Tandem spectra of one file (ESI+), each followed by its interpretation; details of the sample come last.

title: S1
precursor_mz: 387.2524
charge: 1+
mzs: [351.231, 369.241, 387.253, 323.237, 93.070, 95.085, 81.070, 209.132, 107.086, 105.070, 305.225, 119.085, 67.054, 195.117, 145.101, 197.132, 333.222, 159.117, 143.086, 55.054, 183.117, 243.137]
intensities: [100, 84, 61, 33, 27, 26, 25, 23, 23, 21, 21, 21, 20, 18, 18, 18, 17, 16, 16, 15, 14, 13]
label: ["C24H31O2+ (2 H2O lost)", "C24H33O3+ (H2O lost)", "C24H35O4+ (precursor)", "C23H31O+ (CH2O2 + H2O lost)", "C7H9+", "C7H11+", "C6H9+", "C16H17+ (C8H18O4 lost)", "C8H11+", "C8H9+", "C23H29+ (CH6O4 lost)", "C9H11+", "C5H7+", "C15H15+ (C9H20O4 lost)", "C11H13+", "C15H17+ (C9H18O4 lost)", "C24H29O+ (3 H2O lost)", "C12H15+", "C11H11+", "C4H7+", "C14H15+", "C16H19O2+ (C8H16O2 lost)"]
Annotation: Ion formula C24H35O4+; adduct and structure open. Likely class: Steroids and steroid derivatives. Possibly formed in the source. (p = 0.99). Retention 332 s.

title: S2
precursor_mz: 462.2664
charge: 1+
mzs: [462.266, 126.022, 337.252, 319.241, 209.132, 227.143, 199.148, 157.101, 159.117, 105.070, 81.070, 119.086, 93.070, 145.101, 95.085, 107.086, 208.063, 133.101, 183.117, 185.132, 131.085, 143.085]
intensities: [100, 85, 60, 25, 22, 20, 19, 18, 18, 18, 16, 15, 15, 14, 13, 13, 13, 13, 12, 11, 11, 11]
label: ["C26H40NO4S+ (precursor)", "C2H8NO3S+", "C24H33O+ (C2H7NO3S lost)", "C24H31+ (C2H9NO4S lost)", "C16H17+", null, "C15H19+", "C12H13+", "C12H15+", "C8H9+", "C6H9+", "C9H11+", "C7H9+", "C11H13+", "C7H11+", "C8H11+", "C7H14NO4S+", "C10H13+", "C14H15+", "C14H17+", "C10H11+", "C11H11+"]
Annotation: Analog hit: Taurocholic acid | CC(CCC(=O)NCCS(=O)(=O)O)C1CCC2C3C(O)CC4CC(O)CCC4(C)C3CC(O)C12C | [M+H-2H2O]+ | delta -18.0106 | -H2O. Ion formula C26H40NO4S+. The formula is firmer than the structure. Retention 329 s.

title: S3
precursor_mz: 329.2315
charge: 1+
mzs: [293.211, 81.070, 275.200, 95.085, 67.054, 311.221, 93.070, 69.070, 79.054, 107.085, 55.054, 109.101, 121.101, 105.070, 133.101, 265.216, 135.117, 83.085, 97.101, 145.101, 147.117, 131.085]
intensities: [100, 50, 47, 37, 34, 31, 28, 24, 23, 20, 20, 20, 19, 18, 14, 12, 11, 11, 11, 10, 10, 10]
label: ["C18H29O3+ (2 H2O lost)", "C6H9+", "C18H27O2+ (3 H2O lost)", "C7H11+", "C5H7+", "C18H31O4+ (H2O lost)", "C7H9+", "C5H9+", "C6H7+", "C8H11+", "C4H7+", "C8H13+", "C9H13+", "C8H9+", "C10H13+ (C8H20O5 lost)", "C17H29O2+ (CH2O2 + H2O lost)", "C10H15+ (C8H18O5 lost)", "C6H11+", "C7H13+", "C11H13+ (C7H20O5 lost)", "C11H15+ (C7H18O5 lost)", "C10H11+ (C8H22O5 lost)"]
Annotation: Ion formula C18H33O5+; adduct and structure open. Likely class: Fatty Acyls. (p = 1.00). Retention 324 s.

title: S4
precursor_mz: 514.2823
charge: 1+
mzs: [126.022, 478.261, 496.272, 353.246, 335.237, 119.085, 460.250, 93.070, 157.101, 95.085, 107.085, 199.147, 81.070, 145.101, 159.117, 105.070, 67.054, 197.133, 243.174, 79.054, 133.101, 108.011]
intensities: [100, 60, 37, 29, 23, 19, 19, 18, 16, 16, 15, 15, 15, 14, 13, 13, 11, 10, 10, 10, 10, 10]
label: ["C2H8NO3S+", "C26H40NO5S+ (2 H2O lost)", "C26H42NO6S+ (H2O lost)", "C24H33O2+ (C2H11NO5S lost)", "C24H31O+ (C2H13NO6S lost)", "C9H11+", "C26H38NO4S+ (3 H2O lost)", "C7H9+", "C12H13+", "C7H11+", "C8H11+", "C15H19+", "C6H9+", "C11H13+", "C12H15+", "C8H9+", "C5H7+", "C15H17+", "C17H23O+", "C6H7+", "C10H13+", "C2H6NO2S+"]
Annotation: Ion formula C26H44NO7S+; adduct and structure open. Likely class: Steroids and steroid derivatives. (p = 1.00). Retention 332 s.

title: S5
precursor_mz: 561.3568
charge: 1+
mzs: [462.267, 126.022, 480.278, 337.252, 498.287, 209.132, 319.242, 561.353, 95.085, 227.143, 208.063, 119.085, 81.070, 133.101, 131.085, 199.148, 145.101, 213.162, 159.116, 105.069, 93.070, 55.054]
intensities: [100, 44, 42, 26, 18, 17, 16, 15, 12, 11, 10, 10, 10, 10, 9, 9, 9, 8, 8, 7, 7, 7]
label: ["C26H40NO4S+ (C2H13NO3 lost)", "C2H8NO3S+", "C26H42NO5S+ (C2H11NO2 lost)", "C16H37N2O3S+", "C26H44NO6S+ (C2H9NO lost)", null, "C16H35N2O2S+", "C28H53N2O7S+ (precursor)", "C7H11+", "C16H19O+", "C7H14NO4S+", "C9H11+", "C6H9+", "C10H13+", "C10H11+", "C15H19+", "C11H13+", null, "C12H15+", "C8H9+", "C7H9+", "C4H7+"]
Annotation: Ion C28H53N2O7S+, likely [M+NH4]+ of C28H49NO7S; structure open. Likely class: Steroids and steroid derivatives. (p = 0.83). Retention 326 s.
Ranked candidates for C28H49NO7S [M+NH4]+: 7% CCOC1CCC2(C)C(C1)CC(O)C1C2CC(O)C2(C)C(C(C)CCC(=O)NCCS(=O)(=O)O)CCC12 (in silico); 6% CCOC1CC2CC(O)CCC2(C)C2CC(O)C3(C)C(C(C)CCC(=O)NCCS(=O)(=O)O)CCC3C12 (in silico); 87% not listed

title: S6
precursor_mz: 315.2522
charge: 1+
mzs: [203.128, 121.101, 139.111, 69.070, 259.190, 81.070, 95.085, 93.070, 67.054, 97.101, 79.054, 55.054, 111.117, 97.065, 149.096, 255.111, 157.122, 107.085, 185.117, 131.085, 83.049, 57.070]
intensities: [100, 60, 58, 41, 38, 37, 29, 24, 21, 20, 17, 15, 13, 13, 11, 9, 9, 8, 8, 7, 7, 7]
label: ["C10H19O4+ (C8H16 lost)", "C9H13+ (C9H22O4 lost)", "C9H15O+ (C9H20O3 lost)", "C5H9+", "C14H27O4+ (C4H8 lost)", "C6H9+", "C7H11+", "C7H9+", "C5H7+", "C7H13+", "C6H7+", "C4H7+", "C8H15+", "C6H9O+", "C10H13O+ (C8H22O3 lost)", null, "C9H17O2+ (C9H18O2 lost)", "C8H11+", "C10H17O3+ (C8H18O lost)", "C10H11+ (C8H24O4 lost)", "C5H7O+", "C4H9+"]
Annotation: Putatively Dibutyl sebacate (C18H34O4, [M+H]+): CCCCOC(=O)CCCCCCCCC(=O)OCCCC. Class: Lipids and lipid-like molecules > Fatty Acyls. Retention 323 s.

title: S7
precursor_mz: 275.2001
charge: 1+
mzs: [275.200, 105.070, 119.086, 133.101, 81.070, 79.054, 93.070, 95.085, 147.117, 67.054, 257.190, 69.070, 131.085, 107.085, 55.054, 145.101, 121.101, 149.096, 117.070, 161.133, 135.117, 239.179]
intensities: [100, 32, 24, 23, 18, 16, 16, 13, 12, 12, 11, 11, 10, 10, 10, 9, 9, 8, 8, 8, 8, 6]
label: ["C18H27O2+ (precursor)", "C8H9+ (C10H18O2 lost)", "C9H11+ (C9H16O2 lost)", "C10H13+ (C8H14O2 lost)", "C6H9+ (C12H18O2 lost)", "C6H7+ (C12H20O2 lost)", "C7H9+ (C11H18O2 lost)", "C7H11+ (C11H16O2 lost)", "C11H15+ (C7H12O2 lost)", "C5H7+", "C18H25O+ (H2O lost)", "C5H9+", "C10H11+ (C8H16O2 lost)", "C8H11+ (C10H16O2 lost)", "C4H7+", "C11H13+ (C7H14O2 lost)", "C9H13+ (C9H14O2 lost)", "C10H13O+ (C8H14O lost)", "C9H9+ (C9H18O2 lost)", "C12H17+ (C6H10O2 lost)", "C10H15+ (C8H12O2 lost)", "C18H23+ (2 H2O lost)"]
Annotation: Ion formula C18H27O2+; adduct and structure open. Likely class: Fatty Acyls. (p = 1.00). Retention 324 s.

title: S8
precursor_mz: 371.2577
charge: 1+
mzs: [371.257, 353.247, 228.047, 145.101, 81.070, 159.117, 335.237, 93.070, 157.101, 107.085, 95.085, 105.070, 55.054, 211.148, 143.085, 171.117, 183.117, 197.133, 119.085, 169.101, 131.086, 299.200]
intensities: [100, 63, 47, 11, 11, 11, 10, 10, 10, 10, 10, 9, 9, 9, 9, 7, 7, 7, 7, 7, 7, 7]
label: ["C24H35O3+ (precursor)", "C24H33O2+ (H2O lost)", null, "C11H13+", "C6H9+", "C12H15+", "C24H31O+ (2 H2O lost)", "C7H9+", "C12H13+", "C8H11+", "C7H11+", "C8H9+", "C4H7+", "C16H19+ (C8H16O3 lost)", "C11H11+", "C13H15+", "C14H15+ (C10H20O3 lost)", "C15H17+ (C9H18O3 lost)", "C9H11+", "C13H13+", "C10H11+", "C20H27O2+ (C4H8O lost)"]
Annotation: Ion C24H35O3+, likely [M+H-2H2O]+ of C24H38O5; structure open. Likely class: Steroids and steroid derivatives. (p = 0.90). Retention 333 s.
Ranked candidates for C24H38O5 [M+H-2H2O]+: 10% CC(CCC(=O)O)C1CCC2C3=C(CC(O)C21C)C1(C)CCC(O)CC1CC3O; 90% not listed

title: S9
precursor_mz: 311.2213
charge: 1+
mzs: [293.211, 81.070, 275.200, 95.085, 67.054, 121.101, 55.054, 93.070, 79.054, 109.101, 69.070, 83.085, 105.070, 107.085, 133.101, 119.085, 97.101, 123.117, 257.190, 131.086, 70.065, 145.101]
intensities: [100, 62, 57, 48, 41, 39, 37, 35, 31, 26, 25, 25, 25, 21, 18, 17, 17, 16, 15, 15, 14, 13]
label: ["C18H29O3+ (H2O lost)", "C6H9+", "C18H27O2+ (2 H2O lost)", "C7H11+", "C5H7+", "C9H13+ (C9H18O4 lost)", "C4H7+", "C7H9+", "C6H7+", "C8H13+", "C5H9+", "C6H11+", "C8H9+", "C8H11+", "C10H13+ (C8H18O4 lost)", "C9H11+ (C9H20O4 lost)", "C7H13+", "C9H15+ (C9H16O4 lost)", "C18H25O+ (3 H2O lost)", "C10H11+ (C8H20O4 lost)", null, "C11H13+ (C7H18O4 lost)"]
Annotation: Formula only (level 4): ion C18H31O4+; adduct uncertain. Retention 331 s.

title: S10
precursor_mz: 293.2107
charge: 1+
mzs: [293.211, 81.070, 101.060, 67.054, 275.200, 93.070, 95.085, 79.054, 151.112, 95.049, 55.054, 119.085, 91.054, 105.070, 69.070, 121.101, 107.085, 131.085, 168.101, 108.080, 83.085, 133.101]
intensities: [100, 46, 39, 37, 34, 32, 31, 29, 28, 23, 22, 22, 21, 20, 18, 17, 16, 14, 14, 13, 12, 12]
label: ["C18H29O3+ (precursor)", "C6H9+", "C5H9O2+ (C13H20O lost)", "C5H7+", "C18H27O2+ (H2O lost)", "C7H9+", "C7H11+ (C11H18O3 lost)", "C6H7+", "C10H15O+ (C8H14O2 lost)", "C6H7O+ (C12H22O2 lost)", "C4H7+", "C9H11+ (C9H18O3 lost)", "C7H7+", "C8H9+ (C10H20O3 lost)", "C5H9+", "C9H13+ (C9H16O3 lost)", "C8H11+ (C10H18O3 lost)", "C10H11+ (C8H18O3 lost)", null, null, "C6H11+", "C10H13+ (C8H16O3 lost)"]
Annotation: Ion formula C18H29O3+; adduct and structure open. Likely class: Fatty Acyls. (p = 1.00). Retention 332 s.

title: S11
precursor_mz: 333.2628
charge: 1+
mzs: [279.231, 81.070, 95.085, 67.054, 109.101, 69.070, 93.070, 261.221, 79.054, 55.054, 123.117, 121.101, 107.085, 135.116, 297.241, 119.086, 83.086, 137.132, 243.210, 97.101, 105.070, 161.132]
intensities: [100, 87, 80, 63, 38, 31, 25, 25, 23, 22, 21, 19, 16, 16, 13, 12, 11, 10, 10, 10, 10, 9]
label: ["C18H31O2+ (3 H2O lost)", "C6H9+", "C7H11+", "C5H7+", "C8H13+", "C5H9+", "C7H9+", "C18H29O+ (H8O4 lost)", "C6H7+", "C4H7+", "C9H15+", "C9H13+", "C8H11+", "C10H15+ (C8H22O5 lost)", "C18H33O3+ (2 H2O lost)", "C9H11+", "C6H11+", "C10H17+ (C8H20O5 lost)", "C18H27+ (H10O5 lost)", "C7H13+", "C8H9+", "C12H17+ (C6H20O5 lost)"]
Annotation: Ion C18H37O5+, likely [M+H]+ of C18H36O5; structure open. Likely class: Fatty Acyls. (p = 0.98). Retention 329 s.
Ranked candidates for C18H36O5 [M+H]+: 5% CCCCCC(O)C(O)CC(O)CCCCCCCCC(=O)O (in silico); 4% 9,10,13-trihydroxystearic acid, CCCCCC(O)CCC(O)C(O)CCCCCCCC(=O)O; 3% 9,12,13-trihydroxyoctadecanoic acid, CCCCCC(O)C(O)CCC(O)CCCCCCCC(=O)O (in silico); 88% not listed

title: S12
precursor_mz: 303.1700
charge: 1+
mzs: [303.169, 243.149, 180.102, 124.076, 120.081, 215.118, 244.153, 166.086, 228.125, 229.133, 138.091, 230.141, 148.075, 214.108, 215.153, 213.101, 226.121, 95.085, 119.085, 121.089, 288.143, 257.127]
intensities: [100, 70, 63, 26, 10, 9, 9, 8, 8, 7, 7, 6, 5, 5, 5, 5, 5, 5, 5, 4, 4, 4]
label: ["C17H23N2O3+ (precursor)", "C15H19N2O+ (C2H4O2 lost)", "C10H14NO2+ (C7H9NO lost)", "C7H10NO+ (C10H13NO2 lost)", "C8H10N+ (C9H13NO3 lost)", "C13H15N2O+ (C4H8O2 lost)", null, "C9H12NO2+ (C8H11NO lost)", "C14H16N2O+•", "C14H17N2O+ (C3H6O2 lost)", "C8H12NO+ (C9H11NO2 lost)", null, "C9H10NO+ (C8H13NO2 lost)", null, "C14H19N2+ (C3H4O3 lost)", "C13H13N2O+ (C4H10O2 lost)", "C15H16NO+ (C2H7NO2 lost)", "C7H11+", "C9H11+ (C8H12N2O3 lost)", null, null, "C15H17N2O2+ (C2H6O lost)"]
Annotation: Ion formula C17H23N2O3+; adduct and structure open. (p = 0.96). Retention 335 s.

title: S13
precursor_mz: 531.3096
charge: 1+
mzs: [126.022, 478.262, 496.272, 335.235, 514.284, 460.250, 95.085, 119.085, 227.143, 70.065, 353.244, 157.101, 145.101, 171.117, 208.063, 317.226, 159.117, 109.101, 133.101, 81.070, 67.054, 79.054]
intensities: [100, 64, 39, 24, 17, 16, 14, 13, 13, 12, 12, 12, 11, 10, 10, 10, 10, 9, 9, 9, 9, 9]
label: ["C2H8NO3S+", "C26H40NO5S+ (2 H2O + NH3 lost)", "C26H42NO6S+ (H2O + NH3 lost)", "C16H35N2O3S+ (C10H12O4 lost)", "C26H44NO7S+ (NH3 lost)", "C26H38NO4S+ (H9NO3 lost)", "C7H11+", "C9H11+", "C16H19O+", null, "C19H33N2O4+ (C7H14O3S lost)", "C12H13+", "C11H13+", "C13H15+", null, null, "C12H15+", "C8H13+", "C10H13+", "C6H9+", null, "C6H7+"]
Annotation: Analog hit: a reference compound | CC(CCC(=O)O)C1CCC2C3C(O)CC4CC(NCCS(=O)(=O)O)CCC4(C)C3CC(O)C12C | [M+NH4]+ | delta -2.0157 | -H2. So [M+NH4]+ of C26H43NO7S. The formula is firmer than the structure. Retention 333 s.

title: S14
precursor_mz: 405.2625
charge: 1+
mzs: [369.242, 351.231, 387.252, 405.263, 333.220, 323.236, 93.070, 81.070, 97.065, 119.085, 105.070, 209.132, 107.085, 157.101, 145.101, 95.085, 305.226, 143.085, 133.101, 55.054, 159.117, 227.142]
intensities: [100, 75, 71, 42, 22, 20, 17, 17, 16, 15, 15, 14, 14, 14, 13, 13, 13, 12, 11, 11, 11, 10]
label: ["C24H33O3+ (2 H2O lost)", "C24H31O2+ (3 H2O lost)", "C24H35O4+ (H2O lost)", "C24H37O5+ (precursor)", "C24H29O+ (H8O4 lost)", "C23H31O+ (CH6O4 lost)", "C7H9+", "C6H9+", "C6H9O+", "C9H11+", "C8H9+", "C16H17+ (C8H20O5 lost)", "C8H11+", "C12H13+", "C11H13+", "C7H11+", "C23H29+ (CH8O5 lost)", "C11H11+", "C10H13+", "C4H7+", "C12H15+", "C16H19O+ (C8H18O4 lost)"]
Annotation: Ion formula C24H37O5+; adduct and structure open. Likely class: Steroids and steroid derivatives. (p = 1.00). Retention 335 s.

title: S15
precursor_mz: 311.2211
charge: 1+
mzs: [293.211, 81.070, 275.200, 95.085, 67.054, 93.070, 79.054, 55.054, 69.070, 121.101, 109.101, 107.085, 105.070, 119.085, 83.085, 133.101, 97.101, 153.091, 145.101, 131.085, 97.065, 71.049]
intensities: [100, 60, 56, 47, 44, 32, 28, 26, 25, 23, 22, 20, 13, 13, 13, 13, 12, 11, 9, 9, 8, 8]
label: ["C18H29O3+ (H2O lost)", "C6H9+", "C18H27O2+ (2 H2O lost)", "C7H11+", "C5H7+", "C7H9+", "C6H7+", "C4H7+", "C5H9+", "C9H13+ (C9H18O4 lost)", "C8H13+", "C8H11+", "C8H9+", "C9H11+ (C9H20O4 lost)", "C6H11+", "C10H13+ (C8H18O4 lost)", "C7H13+", "C9H13O2+ (C9H18O2 lost)", "C11H13+ (C7H18O4 lost)", "C10H11+ (C8H20O4 lost)", "C6H9O+", "C4H7O+"]
Annotation: Ion formula C18H31O4+; adduct and structure open. (p = 1.00). Retention 323 s.

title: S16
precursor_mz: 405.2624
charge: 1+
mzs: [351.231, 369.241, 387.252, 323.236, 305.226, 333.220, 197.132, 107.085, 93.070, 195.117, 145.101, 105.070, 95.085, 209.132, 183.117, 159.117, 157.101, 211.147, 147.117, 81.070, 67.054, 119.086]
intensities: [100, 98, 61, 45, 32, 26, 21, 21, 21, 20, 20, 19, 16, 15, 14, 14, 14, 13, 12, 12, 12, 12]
label: ["C24H31O2+ (3 H2O lost)", "C24H33O3+ (2 H2O lost)", "C24H35O4+ (H2O lost)", "C23H31O+ (CH6O4 lost)", "C23H29+ (CH8O5 lost)", "C24H29O+ (H8O4 lost)", "C15H17+", "C8H11+", "C7H9+", "C15H15+", "C11H13+", "C8H9+", "C7H11+", "C16H17+ (C8H20O5 lost)", "C14H15+", "C12H15+", "C12H13+", null, "C11H15+", "C6H9+", "C5H7+", "C9H11+"]
Annotation: Ion formula C24H37O5+; adduct and structure open. Likely class: Steroids and steroid derivatives. (p = 1.00). Retention 331 s.

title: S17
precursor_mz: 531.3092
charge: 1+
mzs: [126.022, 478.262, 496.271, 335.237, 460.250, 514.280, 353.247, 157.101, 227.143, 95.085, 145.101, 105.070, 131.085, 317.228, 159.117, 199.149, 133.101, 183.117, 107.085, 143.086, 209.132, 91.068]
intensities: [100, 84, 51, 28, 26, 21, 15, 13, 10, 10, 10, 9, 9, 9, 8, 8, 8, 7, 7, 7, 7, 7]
label: ["C2H8NO3S+", "C26H40NO5S+ (2 H2O + NH3 lost)", "C26H42NO6S+ (H2O + NH3 lost)", null, "C26H38NO4S+ (H9NO3 lost)", null, null, "C12H13+", "C16H19O+", "C7H11+", "C11H13+", "C8H9+", "C10H11+", "C21H33S+", "C12H15+", "C15H19+", "C10H13+", "C14H15+", "C8H11+", "C11H11+", null, null]
Annotation: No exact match. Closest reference: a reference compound, CC(CCC(=O)O)C1CCC2C3C(O)CC4CC(NCCS(=O)(=O)O)CCC4(C)C3CC(O)C12C ([M+NH4]+ 533.3255), shifted by -2.0157 (-H2). Formula C26H43NO7S, [M+NH4]+. Probably two fewer hydrogens (one more ring or double bond); the site is not known. The formula is firmer than the structure. Retention 330 s.

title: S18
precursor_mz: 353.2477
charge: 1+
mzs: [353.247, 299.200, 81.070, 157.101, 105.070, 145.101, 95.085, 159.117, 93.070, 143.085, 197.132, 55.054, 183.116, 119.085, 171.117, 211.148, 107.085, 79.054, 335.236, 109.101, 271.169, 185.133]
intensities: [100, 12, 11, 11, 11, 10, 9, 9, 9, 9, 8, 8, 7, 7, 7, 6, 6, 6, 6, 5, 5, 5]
label: ["C24H33O2+ (precursor)", "C20H27O2+ (C4H6 lost)", "C6H9+", "C12H13+ (C12H20O2 lost)", "C8H9+", "C11H13+", "C7H11+", "C12H15+ (C12H18O2 lost)", "C7H9+", "C11H11+", "C15H17+ (C9H16O2 lost)", "C4H7+", "C14H15+ (C10H18O2 lost)", "C9H11+", "C13H15+ (C11H18O2 lost)", "C16H19+ (C8H14O2 lost)", "C8H11+", "C6H7+", "C24H31O+ (H2O lost)", "C8H13+", "C18H23O2+ (C6H10 lost)", "C14H17+ (C10H16O2 lost)"]
Annotation: Ion formula C24H33O2+; adduct and structure open. Likely class: Steroids and steroid derivatives. (p = 0.99). Retention 333 s.

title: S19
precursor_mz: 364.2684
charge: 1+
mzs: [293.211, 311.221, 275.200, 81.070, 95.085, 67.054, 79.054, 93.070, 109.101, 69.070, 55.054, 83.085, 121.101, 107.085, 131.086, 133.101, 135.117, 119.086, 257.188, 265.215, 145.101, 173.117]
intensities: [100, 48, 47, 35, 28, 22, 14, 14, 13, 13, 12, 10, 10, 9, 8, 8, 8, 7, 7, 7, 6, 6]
label: ["C18H29O3+ (H9NO3 lost)", "C18H31O4+ (2 H2O + NH3 lost)", "C18H27O2+ (H11NO4 lost)", "C6H9+", "C7H11+", "C5H7+", "C6H7+", "C7H9+", "C8H13+", "C5H9+", "C4H7+", "C6H11+", "C9H13+", "C8H11+", "C10H11+", "C10H13+", "C10H15+", "C9H11+", null, null, "C11H13+", "C9H17O3+ (C9H21NO3 lost)"]
Annotation: Ion C18H38NO6+, likely [M+NH4]+ of C18H34O6; structure open. Likely class: Fatty Acyls. (p = 1.00). Retention 324 s.
Ranked candidates for C18H34O6 [M+NH4]+: 46% Phloionic acid, O=C(O)CCCCCCCC(O)C(O)CCCCCCCC(=O)O; 54% not listed

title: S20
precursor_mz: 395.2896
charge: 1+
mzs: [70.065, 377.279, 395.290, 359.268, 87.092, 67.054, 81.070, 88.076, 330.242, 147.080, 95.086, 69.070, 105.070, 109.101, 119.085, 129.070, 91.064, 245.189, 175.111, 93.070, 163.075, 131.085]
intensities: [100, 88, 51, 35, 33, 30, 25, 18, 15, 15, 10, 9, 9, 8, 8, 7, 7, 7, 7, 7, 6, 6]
label: ["C4H8N+", "C22H37N2O3+ (H2O lost)", "C22H39N2O4+ (precursor)", "C22H35N2O2+ (2 H2O lost)", "C4H11N2+", "C5H7+", "C6H9+", "C4H10NO+", "C21H32NO2+ (CH7NO2 lost)", "C10H11O+", "C7H11+", "C5H9+", "C8H9+", "C8H13+", "C9H11+", "C10H9+", null, "C17H25O+ (C5H14N2O3 lost)", "C12H15O+", "C7H9+", "C10H11O2+", "C10H11+"]
Annotation: Ion formula C22H39N2O4+; adduct and structure open. (p = 0.97). Retention 329 s.

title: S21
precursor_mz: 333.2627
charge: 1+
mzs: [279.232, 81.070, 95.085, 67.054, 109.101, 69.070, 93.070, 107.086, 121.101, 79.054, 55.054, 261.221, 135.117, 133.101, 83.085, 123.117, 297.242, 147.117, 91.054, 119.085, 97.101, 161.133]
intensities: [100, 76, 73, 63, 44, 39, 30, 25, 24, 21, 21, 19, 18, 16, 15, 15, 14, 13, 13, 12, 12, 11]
label: ["C18H31O2+ (3 H2O lost)", "C6H9+", "C7H11+", "C5H7+", "C8H13+", "C5H9+", "C7H9+", "C8H11+", "C9H13+", "C6H7+", "C4H7+", "C18H29O+ (H8O4 lost)", "C10H15+ (C8H22O5 lost)", "C10H13+", "C6H11+", "C9H15+", "C18H33O3+ (2 H2O lost)", "C11H15+ (C7H22O5 lost)", "C7H7+", "C9H11+", "C7H13+", "C12H17+ (C6H20O5 lost)"]
Annotation: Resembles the [M+H]+ spectrum of 13,14-dihydro Prostaglandin F1-alpha (CCCCCC(O)CCC1C(O)CC(O)C1CCCCCCC(=O)O, m/z 359.2792); the precursor differs by -C2H2. So [M+H]+ of C18H36O5. Probably C2H2 fewer; the site is not known. Treat the relationship as a lead only. Retention 333 s.

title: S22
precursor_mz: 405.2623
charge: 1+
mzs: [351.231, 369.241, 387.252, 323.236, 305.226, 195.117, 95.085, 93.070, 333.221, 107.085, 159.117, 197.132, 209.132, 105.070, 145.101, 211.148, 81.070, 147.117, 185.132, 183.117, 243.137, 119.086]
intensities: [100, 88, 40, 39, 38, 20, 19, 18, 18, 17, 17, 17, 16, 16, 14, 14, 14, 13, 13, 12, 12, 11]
label: ["C24H31O2+ (3 H2O lost)", "C24H33O3+ (2 H2O lost)", "C24H35O4+ (H2O lost)", "C23H31O+ (CH6O4 lost)", "C23H29+ (CH8O5 lost)", "C15H15+", "C7H11+", "C7H9+", "C24H29O+ (H8O4 lost)", "C8H11+", "C12H15+", "C15H17+", "C16H17+ (C8H20O5 lost)", "C8H9+", "C11H13+", "C16H19+ (C8H18O5 lost)", "C6H9+", "C11H15+", "C14H17+", "C14H15+", "C16H19O2+ (C8H18O3 lost)", "C9H11+"]
Annotation: Ion formula C24H37O5+; adduct and structure open. Likely class: Steroids and steroid derivatives. (p = 1.00). Retention 328 s.

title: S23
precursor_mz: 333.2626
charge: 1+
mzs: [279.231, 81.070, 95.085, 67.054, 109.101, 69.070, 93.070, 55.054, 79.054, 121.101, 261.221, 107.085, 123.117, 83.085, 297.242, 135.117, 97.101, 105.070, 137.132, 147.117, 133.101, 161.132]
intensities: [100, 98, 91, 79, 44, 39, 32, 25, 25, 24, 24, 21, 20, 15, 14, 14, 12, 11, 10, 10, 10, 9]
label: ["C18H31O2+ (3 H2O lost)", "C6H9+", "C7H11+", "C5H7+", "C8H13+", "C5H9+", "C7H9+", "C4H7+", "C6H7+", "C9H13+", "C18H29O+ (H8O4 lost)", "C8H11+", "C9H15+", "C6H11+", "C18H33O3+ (2 H2O lost)", "C10H15+ (C8H22O5 lost)", "C7H13+", "C8H9+", "C10H17+ (C8H20O5 lost)", "C11H15+ (C7H22O5 lost)", "C10H13+", "C12H17+ (C6H20O5 lost)"]
Annotation: Ion C18H37O5+, likely [M+H]+ of C18H36O5; structure open. Likely class: Fatty Acyls. (p = 0.98). Retention 326 s.
Ranked candidates for C18H36O5 [M+H]+: 5% CCCCCC(O)C(O)CC(O)CCCCCCCCC(=O)O (in silico); 4% 9,10,13-trihydroxystearic acid, CCCCCC(O)CCC(O)C(O)CCCCCCCC(=O)O; 3% 9,12,13-trihydroxyoctadecanoic acid, CCCCCC(O)C(O)CCC(O)CCCCCCCC(=O)O (in silico); 88% not listed

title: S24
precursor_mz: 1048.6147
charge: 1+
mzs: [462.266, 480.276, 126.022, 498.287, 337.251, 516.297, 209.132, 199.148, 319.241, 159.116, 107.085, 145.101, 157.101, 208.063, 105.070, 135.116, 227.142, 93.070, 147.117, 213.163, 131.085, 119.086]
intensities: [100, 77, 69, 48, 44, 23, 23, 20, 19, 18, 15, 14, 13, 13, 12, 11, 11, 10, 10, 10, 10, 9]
label: [null, null, "C2H8NO3S+", null, null, null, null, "C15H19+", null, "C12H15+", "C8H11+", "C11H13+", "C12H13+", "C7H14NO4S+", "C8H9+", "C10H15+", "C16H19O+", "C7H9+", "C11H15+", "C16H21+", "C10H11+", "C9H11+"]
Annotation: [2M+NH4]+ of C26H45NO7S: Taurocholic acid, CC(CCC(=O)NCCS(=O)(=O)O)C1CCC2C3C(O)CC4CC(O)CCC4(C)C3CC(O)C12C, or an isomer much like it. Likely class: Steroids and steroid derivatives. This ion alone may not settle the call. (p = 0.93). Retention 327 s.

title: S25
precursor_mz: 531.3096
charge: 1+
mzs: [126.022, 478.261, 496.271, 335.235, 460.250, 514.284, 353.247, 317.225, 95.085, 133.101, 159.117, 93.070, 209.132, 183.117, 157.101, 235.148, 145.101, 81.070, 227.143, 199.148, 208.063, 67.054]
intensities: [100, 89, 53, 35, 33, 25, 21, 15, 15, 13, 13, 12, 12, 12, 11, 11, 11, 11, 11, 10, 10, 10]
label: ["C2H8NO3S+", "C26H40NO5S+ (2 H2O + NH3 lost)", "C26H42NO6S+ (H2O + NH3 lost)", null, "C26H38NO4S+ (H9NO3 lost)", "C26H44NO7S+ (NH3 lost)", null, null, "C7H11+", "C10H13+", "C12H15+", "C7H9+", null, "C14H15+", "C12H13+", null, "C11H13+", "C6H9+", "C16H19O+", "C15H19+", null, null]
Annotation: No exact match. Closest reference: a known compound, CC(CCC(=O)O)C1CCC2C3C(O)CC4CC(NCCS(=O)(=O)O)CCC4(C)C3CC(O)C12C ([M+NH4]+ 533.3255), shifted by -2.0157 (-H2). That gives C26H43NO7S ([M+NH4]+). Reads as two fewer hydrogens (one more ring or double bond). The formula is firmer than the structure. Retention 325 s.

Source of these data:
Source: Mus musculus
Acquired on: Q Exactive
Preparation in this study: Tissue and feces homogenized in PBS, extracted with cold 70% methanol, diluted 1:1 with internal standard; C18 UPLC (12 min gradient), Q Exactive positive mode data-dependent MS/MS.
Extract: 70% methanol
Material: feces
Genotype: heterozygous Baat knockout
Dataset: BAAT knockout mouse metabolome
